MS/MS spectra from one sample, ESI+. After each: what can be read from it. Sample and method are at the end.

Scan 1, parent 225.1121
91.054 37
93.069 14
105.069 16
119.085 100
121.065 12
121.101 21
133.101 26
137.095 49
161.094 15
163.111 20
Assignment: Composition C12H17O4+; not identified further. Retention time: 231 s.
Fragment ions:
  163.111 C11H15O+ loss of CH2O3
  137.095 C9H13O+ loss of C3H4O3
  133.101 C10H13+ loss of C2H4O4
  121.101 C9H13+
  121.065 C8H9O+
  119.085 C9H11+
  105.069 C8H9+
  93.069 C7H9+
  91.054 C7H7+

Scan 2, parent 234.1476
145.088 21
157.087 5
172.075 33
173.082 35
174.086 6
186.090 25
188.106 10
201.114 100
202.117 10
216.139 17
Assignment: Composition C14H20NO2+; not identified further. Likely class: Indoles and derivatives. Retention time: 251 s.
Fragment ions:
  216.139 C14H18NO+ loss of H2O
  201.114 C13H15NO+•
  188.106 C12H14NO+ loss of C2H6O
  186.090 C12H12NO+ loss of C2H8O
  172.075 C11H10NO+ loss of C3H10O
  145.088 C10H11N+•

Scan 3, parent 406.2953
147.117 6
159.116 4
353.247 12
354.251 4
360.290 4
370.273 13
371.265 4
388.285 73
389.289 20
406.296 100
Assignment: Ion C24H40NO4+, likely [M+H]+ of C24H39NO4; structure open. Likely class: Steroids and steroid derivatives. Retention time: 284 s.
Fragment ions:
  406.296 precursor
  388.285 C24H38NO3+ loss of H2O
  370.273 C24H36NO2+ loss of 2 H2O
  360.290 C23H38NO2+ loss of CH2O2
  353.247 C24H33O2+ loss of 2 H2O + NH3
  159.116 C12H15+
  147.117 C11H15+
Candidates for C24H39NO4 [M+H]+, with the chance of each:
  CC(CCC(=O)O)C1CCC2C3C(=NO)CC4CC(O)CCC4(C)C3CCC12C: 13%
  CC(CCC(=O)O)C1CCC2C3NC(=O)CC4CC(O)CCC4(C)C3CCC12C: 10%
  CC(CCC(=O)O)C1CCC2C3CCC4CC(O)CCC4(C)C3CC(=O)NC12C: 6%
  CC(CCC(=O)O)C1CCC2C3C(N)C(=O)C4CC(O)CCC4(C)C3CCC12C (in silico): 6%
  CC(CCC(=O)O)C1CCC2C1(C)CCC1C3(C)CCC(O)CC3CC(=O)C12N: 4%
  other: 61%

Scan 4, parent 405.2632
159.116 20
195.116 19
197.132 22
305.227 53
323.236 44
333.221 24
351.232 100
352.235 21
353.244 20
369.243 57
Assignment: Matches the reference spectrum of 3a-7,12-diketo-cholanic-acid. Formula C24H36O5, ion [M+H]+, structure CC(CCC(=O)O)C1CCC2C3C(=O)CC4CC(O)CCC4(C)C3CC(=O)C12C. Belongs to Lipids and lipid-like molecules / Steroids and steroid derivatives. Retention time: 314 s.
Fragment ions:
  369.243 C24H33O3+ loss of 2 H2O
  351.232 C24H31O2+ loss of 3 H2O
  333.221 C24H29O+ loss of H8O4
  323.236 C23H31O+ loss of CH6O4
  305.227 C23H29+
  197.132 C15H17+
  195.116 C15H15+
  159.116 C12H15+

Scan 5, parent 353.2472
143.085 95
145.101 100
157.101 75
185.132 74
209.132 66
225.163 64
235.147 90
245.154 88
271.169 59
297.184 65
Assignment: Composition C24H33O2+; not identified further. Likely class: Steroids and steroid derivatives. May be an in-source fragment. Retention time: 327 s.
Fragment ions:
  297.184 C20H25O2+ loss of C4H8
  271.169 C18H23O2+ loss of C6H10
  245.154 C16H21O2+
  235.147 C18H19+
  225.163 C17H21+
  209.132 C16H17+
  185.132 C14H17+
  157.101 C12H13+
  145.101 C11H13+
  143.085 C11H11+

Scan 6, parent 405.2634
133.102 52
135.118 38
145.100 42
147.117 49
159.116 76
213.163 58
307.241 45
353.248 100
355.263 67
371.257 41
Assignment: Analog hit: 3-alpha-7-beta-12-keto | CC(CCC(=O)O)C1CCC2C3C(O)CC4CC(O)CCC4(C)C3CC(=O)C12C | [M+H-2H2O]+ | delta +34.0055 | +H2O2. That gives C24H37O5+. The scaffold is a hypothesis. Retention time: 338 s.
Fragment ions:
  307.241 C23H31+ loss of CH6O5
  213.163 C16H21+
  159.116 C12H15+
  147.117 C11H15+
  145.100 C11H13+

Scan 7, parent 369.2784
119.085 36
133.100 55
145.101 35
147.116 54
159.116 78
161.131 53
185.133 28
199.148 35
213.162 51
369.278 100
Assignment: Composition C25H37O2+; not identified further. Likely class: Steroids and steroid derivatives. Retention time: 364 s.
Fragment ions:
  369.278 precursor
  199.148 C15H19+
  185.133 C14H17+
  161.131 C12H17+
  159.116 C12H15+
  147.116 C11H15+
  145.101 C11H13+
  133.100 C10H13+
  119.085 C9H11+

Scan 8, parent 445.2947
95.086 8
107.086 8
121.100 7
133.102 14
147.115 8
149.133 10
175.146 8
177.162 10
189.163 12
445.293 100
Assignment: Composition C27H41O5+; not identified further. Retention time: 388 s.
Fragment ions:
  445.293 precursor
  189.163 C14H21+
  177.162 C13H21+
  149.133 C11H17+
  133.102 C10H13+
  121.100 C9H13+
  107.086 C8H11+
  95.086 C7H11+

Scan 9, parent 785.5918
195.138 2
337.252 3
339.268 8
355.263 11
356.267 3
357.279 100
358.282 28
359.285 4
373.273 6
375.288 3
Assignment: Composition C48H81O8+; not identified further. Likely class: Steroids and steroid derivatives. Retention time: 392 s.
Fragment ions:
  373.273 C24H37O3+
  357.279 C24H37O2+
  355.263 C24H35O2+
  339.268 C24H35O+
Candidates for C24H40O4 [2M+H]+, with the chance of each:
  Deoxycholic acid, CC(CCC(=O)O)C1CCC2C3CCC4CC(O)CCC4(C)C3CC(O)C12C: 30%
  ChenoDeoxyCholic acid, CC(CCC(=O)O)C1CCC2C3C(O)CC4CC(O)CCC4(C)C3CCC12C: 13%
  Hyodeoxycholic acid, CC(CCC(=O)O)C1CCC2C3CC(O)C4CC(O)CCC4(C)C3CCC12C: 5%
  CC(CCC(=O)O)C1CCC2C3CCC4CC(O)CCC4(C)C3C(O)CC12C: 4%
  1beta,3alpha-Dihydroxy-5beta-cholan-24-oic Acid, CC(CCC(=O)O)C1CCC2C3CCC4CC(O)CC(O)C4(C)C3CCC12C: 3%
  other: 45%

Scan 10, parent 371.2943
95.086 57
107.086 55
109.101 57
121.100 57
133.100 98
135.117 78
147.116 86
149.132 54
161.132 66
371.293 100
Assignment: Composition C25H39O2+; not identified further. Likely class: Steroids and steroid derivatives. Retention time: 446 s.
Fragment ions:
  371.293 precursor
  161.132 C12H17+
  149.132 C11H17+
  147.116 C11H15+
  135.117 C10H15+
  133.100 C10H13+
  121.100 C9H13+
  109.101 C8H13+
  107.086 C8H11+
  95.086 C7H11+

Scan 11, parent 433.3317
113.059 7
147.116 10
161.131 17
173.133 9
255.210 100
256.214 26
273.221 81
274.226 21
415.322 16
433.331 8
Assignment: Composition C27H45O4+; not identified further. Retention time: 451 s.
Fragment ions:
  433.331 precursor
  415.322 C27H43O3+ loss of H2O
  273.221 C19H29O+
  255.210 C19H27+
  173.133 C13H17+
  147.116 C11H15+
  113.059 C6H9O2+

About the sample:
Source: Mus musculus
MS platform: maXis
Preparation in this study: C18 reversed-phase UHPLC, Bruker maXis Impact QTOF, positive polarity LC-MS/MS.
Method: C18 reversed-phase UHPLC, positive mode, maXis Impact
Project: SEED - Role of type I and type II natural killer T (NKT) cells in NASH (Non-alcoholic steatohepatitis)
